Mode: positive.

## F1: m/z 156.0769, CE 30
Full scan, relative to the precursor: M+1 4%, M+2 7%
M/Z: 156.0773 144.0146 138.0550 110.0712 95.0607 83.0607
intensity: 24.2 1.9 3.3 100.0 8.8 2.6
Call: histidine, NC(Cc1c[nH]cn1)C(=O)O; C6H9N3O2, [M+H]+. No standard was run. Elutes at 827 s.
Peak assignments: m/z 95.0607 C5H7N2+ loss of CH3NO2; m/z 110.0712 C5H8N3+ histidine immonium; m/z 156.0773 precursor
Candidates for C6H9N3O2 [M+H]+, with the chance of each: 95% histidine, NC(Cc1c[nH]cn1)C(=O)O; 5% not listed

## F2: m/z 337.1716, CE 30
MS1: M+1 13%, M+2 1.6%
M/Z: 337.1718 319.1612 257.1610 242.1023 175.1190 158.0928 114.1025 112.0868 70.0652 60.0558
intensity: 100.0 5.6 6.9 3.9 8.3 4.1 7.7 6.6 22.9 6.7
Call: Ion C12H25N4O7+, likely [M+H]+ of C12H24N4O7; structure open. Elutes at 827 s.
Peak assignments: m/z 70.0652 C4H8N+; m/z 112.0868 C5H10N3+; m/z 114.1025 C5H12N3+; m/z 158.0928 C6H12N3O2+; m/z 175.1190 C6H15N4O2+; m/z 242.1023 C11H16NO5+ loss of CH9N3O2; m/z 257.1610 C11H21N4O3+ loss of CH4O4; m/z 319.1612 C12H23N4O6+ loss of H2O; m/z 337.1718 precursor
Candidates for C12H24N4O7 [M+H]+, with the chance of each: 22% N2-Fructopyranosylarginine, N=C(N)NCCCC(NCC1(O)OCC(O)C(O)C1O)C(=O)O; 9% NC(N)=NCCCC(NCC(=O)C(O)C(O)C(O)CO)C(=O)O; 5% NC(N)=NCCCC(NC1C(O)OC(CO)C(O)C1O)C(=O)O; 64% not listed

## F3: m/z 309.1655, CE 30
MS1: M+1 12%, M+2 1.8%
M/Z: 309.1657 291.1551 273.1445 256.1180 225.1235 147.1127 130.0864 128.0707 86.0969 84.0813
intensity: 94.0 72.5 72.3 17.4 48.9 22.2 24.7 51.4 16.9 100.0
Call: C12H24N2O7, [M+H]+: fructosyl-lysine or an isomer (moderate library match). C(CCNCC(=O)C(O)C(O)C(O)CO)CC(N)C(=O)O. Elutes at 827 s.
Peak assignments: m/z 84.0813 C5H10N+; m/z 86.0969 C5H12N+; m/z 128.0707 C6H10NO2+; m/z 130.0864 C6H12NO2+; m/z 147.1127 C6H15N2O2+; m/z 225.1235 C11H17N2O3+ loss of CH8O4; m/z 256.1180 C12H18NO5+ loss of 2 H2O + NH3; m/z 273.1445 C12H21N2O5+ loss of 2 H2O; m/z 291.1551 C12H23N2O6+ loss of H2O; m/z 309.1657 precursor

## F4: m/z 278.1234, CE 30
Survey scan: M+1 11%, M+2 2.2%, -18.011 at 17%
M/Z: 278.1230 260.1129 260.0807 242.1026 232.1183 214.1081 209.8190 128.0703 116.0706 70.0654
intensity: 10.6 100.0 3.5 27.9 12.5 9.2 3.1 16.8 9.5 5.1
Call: Ion C11H20NO7+, likely [M+H]+ of C11H19NO7; structure open. Likely class: Carboxylic acids and derivatives. Elutes at 828 s.
Peak assignments: m/z 70.0654 C4H8N+; m/z 116.0706 C5H10NO2+; m/z 128.0703 C6H10NO2+; m/z 214.1081 C10H16NO4+ loss of CH2O2 + H2O; m/z 232.1183 C10H18NO5+ loss of CH2O2; m/z 242.1026 C11H16NO5+ loss of 2 H2O; m/z 260.1129 C11H18NO6+ loss of H2O; m/z 278.1230 precursor
Candidates for C11H19NO7 [M+H]+, with the chance of each: 18% N-(1-Deoxy-1-fructosyl)proline, O=C(O)C1CCCN1CC1(O)OC(CO)C(O)C1O; 16% O=C(O)C1CCCN1CC1(O)OCC(O)C(O)C1O; 4% O=C(OCC1OC(O)C(O)C(O)C1O)C1CCCN1; 4% O=CC(O)C(O)C(O)C(O)CN1CCCC1C(=O)O (in silico); 58% not listed

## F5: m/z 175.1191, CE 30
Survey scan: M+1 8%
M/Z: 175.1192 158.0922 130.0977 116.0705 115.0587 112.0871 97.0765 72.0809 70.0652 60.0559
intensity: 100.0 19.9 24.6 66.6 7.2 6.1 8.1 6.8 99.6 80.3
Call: Putatively Arginine (C6H14N4O2, [M+H]+): N=C(N)NCCCC(N)C(=O)O. Elutes at 829 s.
Peak assignments: m/z 70.0652 C4H8N+; m/z 72.0809 C4H10N+; m/z 112.0871 C5H10N3+ loss of CH5NO2; m/z 116.0705 C5H10NO2+ (*CCCC(N)C(=O)O); m/z 130.0977 C5H12N3O+ loss of CH3NO; m/z 158.0922 C6H12N3O2+ loss of NH3; m/z 175.1192 precursor

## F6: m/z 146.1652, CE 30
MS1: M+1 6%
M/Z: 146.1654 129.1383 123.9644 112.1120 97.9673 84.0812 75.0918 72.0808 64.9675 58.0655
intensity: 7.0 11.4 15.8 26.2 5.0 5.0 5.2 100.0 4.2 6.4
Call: C7H19N3, seen as [M+H]+. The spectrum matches spermidine, NCCCCNCCCN (MSI level 2). Elutes at 829 s.
Peak assignments: m/z 58.0655 C3H8N+ loss of C4H12N2; m/z 72.0808 C4H10N+ (*CCCCN); m/z 75.0918 C3H11N2+ loss of C4H9N; m/z 129.1383 C7H17N2+ loss of NH3; m/z 146.1654 precursor

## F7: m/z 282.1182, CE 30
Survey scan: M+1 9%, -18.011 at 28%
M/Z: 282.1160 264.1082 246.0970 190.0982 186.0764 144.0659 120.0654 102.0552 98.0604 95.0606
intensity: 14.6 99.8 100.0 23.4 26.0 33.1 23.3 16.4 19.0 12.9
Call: Ion C10H20NO8+, likely [M+H]+ of C10H19NO8; structure open. Elutes at 829 s.
Peak assignments: m/z 98.0604 C5H8NO+; m/z 102.0552 C4H8NO2+; m/z 120.0654 C4H10NO3+; m/z 144.0659 C6H10NO3+; m/z 186.0764 C8H12NO4+ loss of C2H8O4; m/z 246.0970 C10H16NO6+ loss of 2 H2O; m/z 264.1082 C10H18NO7+ loss of H2O; m/z 282.1160 precursor
Candidates for C10H19NO8 [M+H]+, with the chance of each: 13% CC(O)C(NCC1(O)OCC(O)C(O)C1O)C(=O)O; 9% CC(O)C(NC(C=O)C(O)C(O)C(O)CO)C(=O)O (in silico); 7% CC(O)C(N)C(=O)OC(C=O)C(O)C(O)C(O)CO; 5% CC(OCC1OC(O)C(O)C(O)C1O)C(N)C(=O)O; 66% not listed

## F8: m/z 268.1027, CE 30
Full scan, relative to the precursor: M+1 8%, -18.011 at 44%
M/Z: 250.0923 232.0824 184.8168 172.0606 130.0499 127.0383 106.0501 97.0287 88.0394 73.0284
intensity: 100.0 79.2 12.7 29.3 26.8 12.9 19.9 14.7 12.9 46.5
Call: Ion C9H18NO8+, likely [M+H]+ of C9H17NO8; structure open. Elutes at 829 s.
Peak assignments: m/z 73.0284 C3H5O2+; m/z 88.0394 C3H6NO2+; m/z 97.0287 C5H5O2+; m/z 106.0501 C3H8NO3+; m/z 127.0383 C6H7O3+; m/z 130.0499 C5H8NO3+; m/z 172.0606 C7H10NO4+ loss of C2H8O4; m/z 232.0824 C9H14NO6+ loss of 2 H2O; m/z 250.0923 C9H16NO7+ loss of H2O

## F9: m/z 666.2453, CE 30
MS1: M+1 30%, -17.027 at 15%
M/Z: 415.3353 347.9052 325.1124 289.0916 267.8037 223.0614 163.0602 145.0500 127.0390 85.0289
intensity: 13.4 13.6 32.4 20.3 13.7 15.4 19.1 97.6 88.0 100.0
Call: Ion C24H44NO20+, likely [M+NH4]+ of C24H40O20; structure open. Elutes at 829 s.
Peak assignments: m/z 85.0289 C4H5O2+; m/z 127.0390 C6H7O3+; m/z 145.0500 C6H9O4+; m/z 163.0602 C6H11O5+; m/z 289.0916 C12H17O8+; m/z 325.1124 C12H21O10+
Candidates for C24H40O20 [M+NH4]+, with the chance of each: 7% Cyclotetraglucose, OCC1OC2OCC3OC(OC4C(O)C(CO)OC(OCC5OC(OC(C1O)C2O)C(O)C(O)C5O)C4O)C(O)C(O)C3O; 5% OC1C2COC3OC(COC4OC(COC5OC(COC(O2)C(O)C1O)C(O)C(O)C5O)C(O)C(O)C4O)C(O)C(O)C3O; 88% not listed

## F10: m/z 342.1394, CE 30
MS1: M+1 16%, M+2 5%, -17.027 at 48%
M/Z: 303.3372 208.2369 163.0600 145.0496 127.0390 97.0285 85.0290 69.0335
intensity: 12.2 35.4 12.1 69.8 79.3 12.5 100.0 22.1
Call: Ion C12H24NO10+, likely [M+NH4]+ of C12H20O10; structure open. Elutes at 830 s.
Peak assignments: m/z 69.0335 C4H5O+; m/z 85.0290 C4H5O2+; m/z 97.0285 C5H5O2+; m/z 127.0390 C6H7O3+; m/z 145.0496 C6H9O4+; m/z 163.0600 C6H11O5+
Candidates for C12H20O10 [M+NH4]+, with the chance of each: 11% bis-fructose 2',1:2,1'-dianhydride, OCC1OC2(COC3(CO2)OC(CO)C(O)C3O)C(O)C1O; 10% OCC1OC(O)C(O)C(O)C1OC1OC2COC(C2O)C1O; 10% OCC1OC2OCC3(OCC(O)C(O)C3O)OC2C(O)C1O; 10% OCC1OC2OC3C(OC(CO)C(O)C3O)OC2C(O)C1O; 9% OCC1OC2OCC3(OC(CO)C(O)C3O)OC2C(O)C1O; 50% not listed

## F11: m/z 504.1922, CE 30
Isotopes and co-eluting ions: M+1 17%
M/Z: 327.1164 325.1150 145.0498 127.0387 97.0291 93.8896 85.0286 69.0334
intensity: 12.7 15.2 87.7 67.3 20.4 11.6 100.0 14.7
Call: Ion C18H34NO15+, likely [M+NH4]+ of C18H30O15; structure open. Elutes at 830 s.
Peak assignments: m/z 69.0334 C4H5O+; m/z 85.0286 C4H5O2+; m/z 97.0291 C5H5O2+; m/z 127.0387 C6H7O3+; m/z 145.0498 C6H9O4+; m/z 325.1150 C15H19NO7+•

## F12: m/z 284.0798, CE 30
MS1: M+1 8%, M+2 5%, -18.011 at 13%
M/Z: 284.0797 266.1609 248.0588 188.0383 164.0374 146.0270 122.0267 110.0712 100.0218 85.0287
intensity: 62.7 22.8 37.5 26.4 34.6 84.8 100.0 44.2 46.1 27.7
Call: Ion C9H18NO7S+, likely [M+H]+ of C9H17NO7S; structure open. Elutes at 830 s.
Peak assignments: m/z 85.0287 C4H5O2+; m/z 100.0218 C4H6NS+; m/z 122.0267 C3H8NO2S+; m/z 146.0270 C5H8NO2S+; m/z 164.0374 C5H10NO3S+; m/z 188.0383 C7H10NO3S+ loss of C2H8O4; m/z 248.0588 C9H14NO5S+ loss of 2 H2O; m/z 284.0797 precursor
Candidates for C9H17NO7S [M+H]+, with the chance of each: 35% O=C(O)C(CS)NC1OC(CO)C(O)C(O)C1O; 17% O=C(O)C1CSC(C(O)C(O)C(O)C(O)CO)N1; 3% S-glucosyl-cysteine, NC(CSC1OC(CO)C(O)C(O)C1O)C(=O)O; 3% O=CC(NC(CS)C(=O)O)C(O)C(O)C(O)CO; 42% not listed

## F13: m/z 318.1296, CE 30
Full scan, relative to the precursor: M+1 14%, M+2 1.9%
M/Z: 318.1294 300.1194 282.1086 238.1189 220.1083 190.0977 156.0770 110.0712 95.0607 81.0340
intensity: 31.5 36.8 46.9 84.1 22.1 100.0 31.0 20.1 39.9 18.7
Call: Ion C12H20N3O7+, likely [M+H]+ of C12H19N3O7; structure open. Likely class: Carboxylic acids and derivatives. Elutes at 831 s.
Peak assignments: m/z 81.0340 C5H5O+; m/z 95.0607 C5H7N2+; m/z 110.0712 C5H8N3+; m/z 156.0770 C6H10N3O2+; m/z 190.0977 C10H12N3O+; m/z 220.1083 C11H14N3O2+ loss of CH6O5; m/z 238.1189 C11H16N3O3+ loss of CH4O4; m/z 282.1086 C12H16N3O5+ loss of 2 H2O; m/z 300.1194 C12H18N3O6+ loss of H2O; m/z 318.1294 precursor
Candidates for C12H19N3O7 [M+H]+, with the chance of each: 20% <small>D</small>-Fructose-<small>L</small>-histidine, O=C(O)C(Cc1cnc[nH]1)NCC(=O)C(O)C(O)C(O)CO; 12% N-(1-Deoxy-1-fructosyl)histidine, O=C(O)C(Cc1c[nH]cn1)NCC1(O)OC(CO)C(O)C1O; 5% O=C(O)C(Cc1cnc[nH]1)NCC1(O)OCC(O)C(O)C1O; 63% not listed

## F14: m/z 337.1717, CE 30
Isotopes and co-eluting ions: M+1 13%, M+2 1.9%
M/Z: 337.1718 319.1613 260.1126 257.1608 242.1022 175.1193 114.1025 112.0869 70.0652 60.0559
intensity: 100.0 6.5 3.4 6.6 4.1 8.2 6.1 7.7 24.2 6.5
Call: Ion C12H25N4O7+, likely [M+H]+ of C12H24N4O7; structure open. Elutes at 832 s.
Peak assignments: m/z 70.0652 C4H8N+; m/z 112.0869 C5H10N3+; m/z 114.1025 C5H12N3+; m/z 175.1193 C6H15N4O2+; m/z 242.1022 C11H16NO5+ loss of CH9N3O2; m/z 257.1608 C11H21N4O3+ loss of CH4O4; m/z 260.1126 C11H18NO6+ loss of CH7N3O; m/z 319.1613 C12H23N4O6+ loss of H2O; m/z 337.1718 precursor
Candidates for C12H24N4O7 [M+H]+, with the chance of each: 22% N2-Fructopyranosylarginine, N=C(N)NCCCC(NCC1(O)OCC(O)C(O)C1O)C(=O)O; 9% NC(N)=NCCCC(NCC(=O)C(O)C(O)C(O)CO)C(=O)O; 5% NC(N)=NCCCC(NC1C(O)OC(CO)C(O)C1O)C(=O)O; 64% not listed

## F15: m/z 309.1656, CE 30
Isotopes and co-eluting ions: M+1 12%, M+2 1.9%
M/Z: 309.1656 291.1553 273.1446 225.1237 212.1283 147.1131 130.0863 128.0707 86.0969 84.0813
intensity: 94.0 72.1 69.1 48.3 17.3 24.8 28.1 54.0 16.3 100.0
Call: [M+H]+ of C12H24N2O7. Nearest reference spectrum fructosyl-lysine, NC(CCCCNCC(=O)C(O)C(O)C(O)CO)C(=O)O; the fit is partial, so an isomer is as likely. Elutes at 832 s.
Peak assignments: m/z 84.0813 C5H10N+; m/z 86.0969 C5H12N+; m/z 128.0707 C6H10NO2+; m/z 130.0863 C6H12NO2+; m/z 147.1131 C6H15N2O2+; m/z 212.1283 C11H18NO3+ loss of CH7NO4; m/z 225.1237 C11H17N2O3+ loss of CH8O4; m/z 273.1446 C12H21N2O5+ loss of 2 H2O; m/z 291.1553 C12H23N2O6+ loss of H2O; m/z 309.1656 precursor

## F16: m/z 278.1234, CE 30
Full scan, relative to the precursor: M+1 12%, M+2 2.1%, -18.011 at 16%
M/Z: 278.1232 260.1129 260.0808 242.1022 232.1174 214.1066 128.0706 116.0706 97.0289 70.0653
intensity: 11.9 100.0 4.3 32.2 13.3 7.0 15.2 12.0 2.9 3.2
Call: Ion C11H20NO7+, likely [M+H]+ of C11H19NO7; structure open. Likely class: Carboxylic acids and derivatives. Elutes at 833 s.
Peak assignments: m/z 116.0706 C5H10NO2+; m/z 128.0706 C6H10NO2+; m/z 232.1174 C10H18NO5+ loss of CH2O2; m/z 242.1022 C11H16NO5+ loss of 2 H2O; m/z 260.1129 C11H18NO6+ loss of H2O; m/z 278.1232 precursor
Candidates for C11H19NO7 [M+H]+, with the chance of each: 18% N-(1-Deoxy-1-fructosyl)proline, O=C(O)C1CCCN1CC1(O)OC(CO)C(O)C1O; 16% O=C(O)C1CCCN1CC1(O)OCC(O)C(O)C1O; 4% O=C(OCC1OC(O)C(O)C(O)C1O)C1CCCN1; 4% O=CC(O)C(O)C(O)C(O)CN1CCCC1C(=O)O (in silico); 58% not listed

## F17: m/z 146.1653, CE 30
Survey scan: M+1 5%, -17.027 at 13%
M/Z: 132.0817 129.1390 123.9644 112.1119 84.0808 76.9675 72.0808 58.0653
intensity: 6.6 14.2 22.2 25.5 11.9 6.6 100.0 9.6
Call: C7H19N3, seen as [M+H]+. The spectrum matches spermidine, NCCCCNCCCN (MSI level 2). Elutes at 833 s.
Peak assignments: m/z 58.0653 C3H8N+ loss of C4H12N2; m/z 72.0808 C4H10N+ (*CCCCN); m/z 129.1390 C7H17N2+ loss of NH3

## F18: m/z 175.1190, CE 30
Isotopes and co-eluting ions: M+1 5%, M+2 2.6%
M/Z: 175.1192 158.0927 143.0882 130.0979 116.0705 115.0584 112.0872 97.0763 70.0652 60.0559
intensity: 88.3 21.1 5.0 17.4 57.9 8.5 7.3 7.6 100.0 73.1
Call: Level 2: Arginine | C6H14N4O2 | [M+H]+ | C(=O)(O)C(N)CCCNC(=N)N. Elutes at 833 s.
Peak assignments: m/z 70.0652 C4H8N+; m/z 112.0872 C5H10N3+ loss of CH5NO2; m/z 116.0705 C5H10NO2+ (*CCCC(N)C(=O)O); m/z 130.0979 C5H12N3O+ loss of CH3NO; m/z 158.0927 C6H12N3O2+ loss of NH3; m/z 175.1192 precursor

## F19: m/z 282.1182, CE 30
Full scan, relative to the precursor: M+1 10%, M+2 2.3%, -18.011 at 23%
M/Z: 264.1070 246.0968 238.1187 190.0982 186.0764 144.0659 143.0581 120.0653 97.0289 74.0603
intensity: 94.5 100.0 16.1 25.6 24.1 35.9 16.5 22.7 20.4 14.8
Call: Ion C10H20NO8+, likely [M+H]+ of C10H19NO8; structure open. Elutes at 833 s.
Peak assignments: m/z 74.0603 C3H8NO+; m/z 97.0289 C5H5O2+; m/z 120.0653 C4H10NO3+; m/z 144.0659 C6H10NO3+; m/z 186.0764 C8H12NO4+ loss of C2H8O4; m/z 246.0968 C10H16NO6+ loss of 2 H2O
Candidates for C10H19NO8 [M+H]+, with the chance of each: 13% CC(O)C(NCC1(O)OCC(O)C(O)C1O)C(=O)O; 9% CC(O)C(NC(C=O)C(O)C(O)C(O)CO)C(=O)O (in silico); 7% CC(O)C(N)C(=O)OC(C=O)C(O)C(O)C(O)CO; 5% CC(OCC1OC(O)C(O)C(O)C1O)C(N)C(=O)O; 66% not listed

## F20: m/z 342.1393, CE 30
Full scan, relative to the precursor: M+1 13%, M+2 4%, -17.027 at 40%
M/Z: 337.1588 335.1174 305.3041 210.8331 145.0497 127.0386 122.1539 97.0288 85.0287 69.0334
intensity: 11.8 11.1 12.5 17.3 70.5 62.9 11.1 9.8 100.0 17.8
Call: Ion C12H24NO10+, likely [M+NH4]+ of C12H20O10; structure open. Elutes at 834 s.
Peak assignments: m/z 69.0334 C4H5O+; m/z 85.0287 C4H5O2+; m/z 97.0288 C5H5O2+; m/z 127.0386 C6H7O3+; m/z 145.0497 C6H9O4+
Candidates for C12H20O10 [M+NH4]+, with the chance of each: 11% bis-fructose 2',1:2,1'-dianhydride, OCC1OC2(COC3(CO2)OC(CO)C(O)C3O)C(O)C1O; 10% OCC1OC(O)C(O)C(O)C1OC1OC2COC(C2O)C1O; 10% OCC1OC2OCC3(OCC(O)C(O)C3O)OC2C(O)C1O; 10% OCC1OC2OC3C(OC(CO)C(O)C3O)OC2C(O)C1O; 9% OCC1OC2OCC3(OC(CO)C(O)C3O)OC2C(O)C1O; 50% not listed

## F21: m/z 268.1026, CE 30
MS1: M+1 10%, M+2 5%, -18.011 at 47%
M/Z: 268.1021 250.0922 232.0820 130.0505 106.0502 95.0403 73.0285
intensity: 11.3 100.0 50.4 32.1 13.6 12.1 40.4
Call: Ion C9H18NO8+, likely [M+H]+ of C9H17NO8; structure open. Elutes at 834 s.
Peak assignments: m/z 73.0285 C3H5O2+; m/z 106.0502 C3H8NO3+; m/z 130.0505 C5H8NO3+; m/z 232.0820 C9H14NO6+ loss of 2 H2O; m/z 250.0922 C9H16NO7+ loss of H2O; m/z 268.1021 precursor

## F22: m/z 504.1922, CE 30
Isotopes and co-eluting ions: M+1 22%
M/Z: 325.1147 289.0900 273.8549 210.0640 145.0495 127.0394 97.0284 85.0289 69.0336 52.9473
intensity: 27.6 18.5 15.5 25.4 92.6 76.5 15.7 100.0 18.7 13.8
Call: Ion C18H34NO15+, likely [M+NH4]+ of C18H30O15; structure open. Elutes at 834 s.
Peak assignments: m/z 69.0336 C4H5O+; m/z 85.0289 C4H5O2+; m/z 97.0284 C5H5O2+; m/z 127.0394 C6H7O3+; m/z 145.0495 C6H9O4+

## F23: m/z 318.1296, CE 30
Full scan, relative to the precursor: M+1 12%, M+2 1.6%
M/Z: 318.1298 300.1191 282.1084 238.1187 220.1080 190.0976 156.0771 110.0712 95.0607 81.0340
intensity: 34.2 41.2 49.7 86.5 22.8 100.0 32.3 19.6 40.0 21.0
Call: Ion C12H20N3O7+, likely [M+H]+ of C12H19N3O7; structure open. Likely class: Carboxylic acids and derivatives. Elutes at 835 s.
Peak assignments: m/z 81.0340 C5H5O+; m/z 95.0607 C5H7N2+; m/z 110.0712 C5H8N3+; m/z 156.0771 C6H10N3O2+; m/z 190.0976 C10H12N3O+; m/z 220.1080 C11H14N3O2+ loss of CH6O5; m/z 238.1187 C11H16N3O3+ loss of CH4O4; m/z 282.1084 C12H16N3O5+ loss of 2 H2O; m/z 300.1191 C12H18N3O6+ loss of H2O; m/z 318.1298 precursor
Candidates for C12H19N3O7 [M+H]+, with the chance of each: 20% <small>D</small>-Fructose-<small>L</small>-histidine, O=C(O)C(Cc1cnc[nH]1)NCC(=O)C(O)C(O)C(O)CO; 12% N-(1-Deoxy-1-fructosyl)histidine, O=C(O)C(Cc1c[nH]cn1)NCC1(O)OC(CO)C(O)C1O; 5% O=C(O)C(Cc1cnc[nH]1)NCC1(O)OCC(O)C(O)C1O; 63% not listed

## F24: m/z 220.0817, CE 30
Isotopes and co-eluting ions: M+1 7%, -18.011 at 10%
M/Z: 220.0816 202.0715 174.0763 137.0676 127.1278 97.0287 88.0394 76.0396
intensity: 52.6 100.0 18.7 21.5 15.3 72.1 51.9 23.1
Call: Composition C8H14NO6+; not identified further. Elutes at 836 s.
Peak assignments: m/z 76.0396 C2H6NO2+; m/z 88.0394 C3H6NO2+; m/z 97.0287 C5H5O2+; m/z 174.0763 C7H12NO4+ loss of CH2O2; m/z 202.0715 C8H12NO5+ loss of H2O; m/z 220.0816 precursor

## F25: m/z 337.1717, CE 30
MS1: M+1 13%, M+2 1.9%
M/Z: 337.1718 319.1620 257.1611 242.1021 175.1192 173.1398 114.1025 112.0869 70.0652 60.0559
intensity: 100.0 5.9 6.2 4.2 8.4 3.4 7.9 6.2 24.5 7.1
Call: Ion C12H25N4O7+, likely [M+H]+ of C12H24N4O7; structure open. Elutes at 836 s.
Peak assignments: m/z 70.0652 C4H8N+; m/z 112.0869 C5H10N3+; m/z 114.1025 C5H12N3+; m/z 173.1398 C7H17N4O+; m/z 175.1192 C6H15N4O2+; m/z 242.1021 C11H16NO5+ loss of CH9N3O2; m/z 257.1611 C11H21N4O3+ loss of CH4O4; m/z 319.1620 C12H23N4O6+ loss of H2O; m/z 337.1718 precursor
Candidates for C12H24N4O7 [M+H]+, with the chance of each: 22% N2-Fructopyranosylarginine, N=C(N)NCCCC(NCC1(O)OCC(O)C(O)C1O)C(=O)O; 9% NC(N)=NCCCC(NCC(=O)C(O)C(O)C(O)CO)C(=O)O; 5% NC(N)=NCCCC(NC1C(O)OC(CO)C(O)C1O)C(=O)O; 64% not listed

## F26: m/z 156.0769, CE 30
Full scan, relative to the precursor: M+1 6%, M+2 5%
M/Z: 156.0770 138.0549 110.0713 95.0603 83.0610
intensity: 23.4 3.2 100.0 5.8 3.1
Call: histidine, NC(Cc1c[nH]cn1)C(=O)O; C6H9N3O2, [M+H]+. No standard was run. Elutes at 836 s.
Peak assignments: m/z 95.0603 C5H7N2+ loss of CH3NO2; m/z 110.0713 C5H8N3+ histidine immonium; m/z 156.0770 precursor
Candidates for C6H9N3O2 [M+H]+, with the chance of each: 95% histidine, NC(Cc1c[nH]cn1)C(=O)O; 5% not listed

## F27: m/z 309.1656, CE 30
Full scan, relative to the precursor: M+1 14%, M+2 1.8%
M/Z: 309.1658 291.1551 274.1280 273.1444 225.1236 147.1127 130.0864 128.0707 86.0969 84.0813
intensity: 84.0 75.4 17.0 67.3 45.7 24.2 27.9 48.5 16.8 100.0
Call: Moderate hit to fructosyl-lysine, NC(CCCCNCC(=O)C(O)C(O)C(O)CO)C(=O)O; C12H24N2O7 as [M+H]+. The formula is firmer than the structure. Elutes at 837 s.
Peak assignments: m/z 84.0813 C5H10N+; m/z 86.0969 C5H12N+; m/z 128.0707 C6H10NO2+; m/z 130.0864 C6H12NO2+; m/z 147.1127 C6H15N2O2+; m/z 225.1236 C11H17N2O3+ loss of CH8O4; m/z 273.1444 C12H21N2O5+ loss of 2 H2O; m/z 291.1551 C12H23N2O6+ loss of H2O; m/z 309.1658 precursor

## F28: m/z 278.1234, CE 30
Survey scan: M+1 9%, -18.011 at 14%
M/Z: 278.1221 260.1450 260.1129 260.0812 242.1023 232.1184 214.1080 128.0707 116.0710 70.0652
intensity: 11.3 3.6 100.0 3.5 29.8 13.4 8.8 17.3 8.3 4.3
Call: Ion C11H20NO7+, likely [M+H]+ of C11H19NO7; structure open. Elutes at 837 s.
Peak assignments: m/z 70.0652 C4H8N+; m/z 116.0710 C5H10NO2+; m/z 128.0707 C6H10NO2+; m/z 214.1080 C10H16NO4+ loss of CH2O2 + H2O; m/z 232.1184 C10H18NO5+ loss of CH2O2; m/z 242.1023 C11H16NO5+ loss of 2 H2O; m/z 260.1129 C11H18NO6+ loss of H2O; m/z 278.1221 precursor
Candidates for C11H19NO7 [M+H]+, with the chance of each: 19% N-(1-Deoxy-1-fructosyl)proline, O=C(O)C1CCCN1CC1(O)OC(CO)C(O)C1O; 16% O=C(O)C1CCCN1CC1(O)OCC(O)C(O)C1O; 4% O=C(OCC1OC(O)C(O)C(O)C1O)C1CCCN1; 4% O=CC(O)C(O)C(O)C(O)CN1CCCC1C(=O)O (in silico); 57% not listed

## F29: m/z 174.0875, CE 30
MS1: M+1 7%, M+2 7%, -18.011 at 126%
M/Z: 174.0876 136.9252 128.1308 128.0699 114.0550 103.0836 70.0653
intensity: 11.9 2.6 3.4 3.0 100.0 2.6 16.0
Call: Composition C6H12N3O3+; not identified further. Elutes at 837 s.
Peak assignments: m/z 70.0653 C4H8N+; m/z 114.0550 C5H8NO2+ loss of CH4N2O; m/z 174.0876 precursor
Candidates for C6H11N3O3 [M+H]+, with the chance of each: 41% 2-oxoarginine, N=C(N)NCCCC(=O)C(=O)O; 59% not listed

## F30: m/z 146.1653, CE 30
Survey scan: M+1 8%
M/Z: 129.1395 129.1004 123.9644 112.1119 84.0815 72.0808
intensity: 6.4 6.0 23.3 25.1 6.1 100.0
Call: spermidine, NCCCCNCCCN; C7H19N3, [M+H]+. No standard was run. Elutes at 837 s.
Peak assignments: m/z 72.0808 C4H10N+ (*CCCCN); m/z 129.1395 C7H17N2+ loss of NH3
Candidates for C7H19N3 [M+H]+, with the chance of each: 93% spermidine, NCCCCNCCCN; 7% not listed

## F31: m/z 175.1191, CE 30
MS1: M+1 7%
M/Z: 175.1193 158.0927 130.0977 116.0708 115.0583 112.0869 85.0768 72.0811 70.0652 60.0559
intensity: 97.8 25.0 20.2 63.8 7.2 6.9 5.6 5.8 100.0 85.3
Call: [M+H]+, C6H14N4O2, N=C(N)NCCCC(N)C(=O)O, Arginine [level 2]. Elutes at 838 s.
Peak assignments: m/z 70.0652 C4H8N+; m/z 72.0811 C4H10N+; m/z 112.0869 C5H10N3+ loss of CH5NO2; m/z 116.0708 C5H10NO2+ (*CCCC(N)C(=O)O); m/z 130.0977 C5H12N3O+ loss of CH3NO; m/z 158.0927 C6H12N3O2+ loss of NH3; m/z 175.1193 precursor

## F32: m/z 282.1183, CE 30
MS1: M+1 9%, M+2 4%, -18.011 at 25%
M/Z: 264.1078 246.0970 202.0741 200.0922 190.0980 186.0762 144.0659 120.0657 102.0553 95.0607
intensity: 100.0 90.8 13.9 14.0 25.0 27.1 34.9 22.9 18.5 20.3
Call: Ion C10H20NO8+, likely [M+H]+ of C10H19NO8; structure open. Elutes at 838 s.
Peak assignments: m/z 102.0553 C4H8NO2+; m/z 120.0657 C4H10NO3+; m/z 144.0659 C6H10NO3+; m/z 186.0762 C8H12NO4+ loss of C2H8O4; m/z 200.0922 C9H14NO4+ loss of CH6O4; m/z 246.0970 C10H16NO6+ loss of 2 H2O; m/z 264.1078 C10H18NO7+ loss of H2O
Candidates for C10H19NO8 [M+H]+, with the chance of each: 13% CC(O)C(NCC1(O)OCC(O)C(O)C1O)C(=O)O; 9% CC(O)C(NC(C=O)C(O)C(O)C(O)CO)C(=O)O (in silico); 7% CC(O)C(N)C(=O)OC(C=O)C(O)C(O)C(O)CO; 5% CC(OCC1OC(O)C(O)C(O)C1O)C(N)C(=O)O; 66% not listed

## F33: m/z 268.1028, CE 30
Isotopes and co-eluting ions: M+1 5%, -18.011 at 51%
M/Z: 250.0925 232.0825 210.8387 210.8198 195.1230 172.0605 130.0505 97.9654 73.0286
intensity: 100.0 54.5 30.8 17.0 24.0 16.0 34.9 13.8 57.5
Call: Ion C9H18NO8+, likely [M+H]+ of C9H17NO8; structure open. Elutes at 838 s.
Peak assignments: m/z 73.0286 C3H5O2+; m/z 130.0505 C5H8NO3+; m/z 172.0605 C7H10NO4+ loss of C2H8O4; m/z 232.0825 C9H14NO6+ loss of 2 H2O; m/z 250.0925 C9H16NO7+ loss of H2O

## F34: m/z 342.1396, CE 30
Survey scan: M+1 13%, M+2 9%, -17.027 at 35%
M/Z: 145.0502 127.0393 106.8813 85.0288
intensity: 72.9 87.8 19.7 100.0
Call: Composition C12H24NO10+; not identified further. Elutes at 838 s.
Peak assignments: m/z 85.0288 C4H5O2+; m/z 127.0393 C6H7O3+; m/z 145.0502 C6H9O4+

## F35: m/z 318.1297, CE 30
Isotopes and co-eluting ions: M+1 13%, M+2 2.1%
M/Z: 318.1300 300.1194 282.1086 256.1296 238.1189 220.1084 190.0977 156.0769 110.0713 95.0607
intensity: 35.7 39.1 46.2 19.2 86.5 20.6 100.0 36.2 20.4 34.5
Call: Ion C12H20N3O7+, likely [M+H]+ of C12H19N3O7; structure open. Elutes at 839 s.
Peak assignments: m/z 95.0607 C5H7N2+; m/z 110.0713 C5H8N3+; m/z 156.0769 C6H10N3O2+; m/z 190.0977 C10H12N3O+; m/z 220.1084 C11H14N3O2+ loss of CH6O5; m/z 238.1189 C11H16N3O3+ loss of CH4O4; m/z 256.1296 C11H18N3O4+ loss of CH2O3; m/z 282.1086 C12H16N3O5+ loss of 2 H2O; m/z 300.1194 C12H18N3O6+ loss of H2O; m/z 318.1300 precursor
Candidates for C12H19N3O7 [M+H]+, with the chance of each: 20% <small>D</small>-Fructose-<small>L</small>-histidine, O=C(O)C(Cc1cnc[nH]1)NCC(=O)C(O)C(O)C(O)CO; 12% N-(1-Deoxy-1-fructosyl)histidine, O=C(O)C(Cc1c[nH]cn1)NCC1(O)OC(CO)C(O)C1O; 5% O=C(O)C(Cc1cnc[nH]1)NCC1(O)OCC(O)C(O)C1O; 63% not listed

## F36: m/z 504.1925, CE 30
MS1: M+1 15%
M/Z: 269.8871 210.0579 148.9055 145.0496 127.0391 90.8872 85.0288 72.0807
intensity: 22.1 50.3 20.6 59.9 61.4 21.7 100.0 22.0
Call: Composition C18H34NO15+; not identified further. Elutes at 840 s.
Peak assignments: m/z 85.0288 C4H5O2+; m/z 127.0391 C6H7O3+; m/z 145.0496 C6H9O4+

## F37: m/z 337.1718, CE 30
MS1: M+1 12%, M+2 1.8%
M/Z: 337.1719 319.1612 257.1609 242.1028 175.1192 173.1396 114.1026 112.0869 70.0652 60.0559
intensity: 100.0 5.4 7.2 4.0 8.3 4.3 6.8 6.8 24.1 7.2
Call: Ion C12H25N4O7+, likely [M+H]+ of C12H24N4O7; structure open. Elutes at 840 s.
Peak assignments: m/z 70.0652 C4H8N+; m/z 112.0869 C5H10N3+; m/z 114.1026 C5H12N3+; m/z 173.1396 C7H17N4O+; m/z 175.1192 C6H15N4O2+; m/z 242.1028 C11H16NO5+ loss of CH9N3O2; m/z 257.1609 C11H21N4O3+ loss of CH4O4; m/z 319.1612 C12H23N4O6+ loss of H2O; m/z 337.1719 precursor
Candidates for C12H24N4O7 [M+H]+, with the chance of each: 22% N2-Fructopyranosylarginine, N=C(N)NCCCC(NCC1(O)OCC(O)C(O)C1O)C(=O)O; 9% NC(N)=NCCCC(NCC(=O)C(O)C(O)C(O)CO)C(=O)O; 5% NC(N)=NCCCC(NC1C(O)OC(CO)C(O)C1O)C(=O)O; 64% not listed

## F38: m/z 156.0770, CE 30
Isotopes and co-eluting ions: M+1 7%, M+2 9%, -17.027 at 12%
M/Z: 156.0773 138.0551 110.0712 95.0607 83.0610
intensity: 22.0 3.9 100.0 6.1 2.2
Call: histidine, NC(Cc1c[nH]cn1)C(=O)O; C6H9N3O2, [M+H]+. No standard was run. Elutes at 841 s.
Peak assignments: m/z 95.0607 C5H7N2+ loss of CH3NO2; m/z 110.0712 C5H8N3+ histidine immonium; m/z 156.0773 precursor
Candidates for C6H9N3O2 [M+H]+, with the chance of each: 95% histidine, NC(Cc1c[nH]cn1)C(=O)O; 5% not listed

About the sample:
Acquired on: Thermo Q Exactive HF hybrid Orbitrap
Study design: Mice of the genetically resistant CBA/J strain were switched for two days to a free L-amino acid diet, a casein diet or vivarium chow, without infection. Small intestinal content metabolomics asks how dietary amino acids change the gut metabolome that supports Salmonella Typhimurium colonization.
Preparation in this study: Intestinal content lysed in acetonitrile/methanol/ammonium bicarbonate, protein precipitated with methanol, MTBE liquid-liquid extraction, hydrophilic phase analysed by HILIC ( XBridge BEH Amide) on Q Exactive HF, positive mode.
Sample: run type: pooled QC; chromatography: HILIC; XBridge BEH Amide (100 x 2.1mm,2.5um); material: Feces
Project: Short-term alterations in dietary amino acids override host genetic susceptibility and reveal mechanisms of Salmonella Typhimurium small intestine colonization
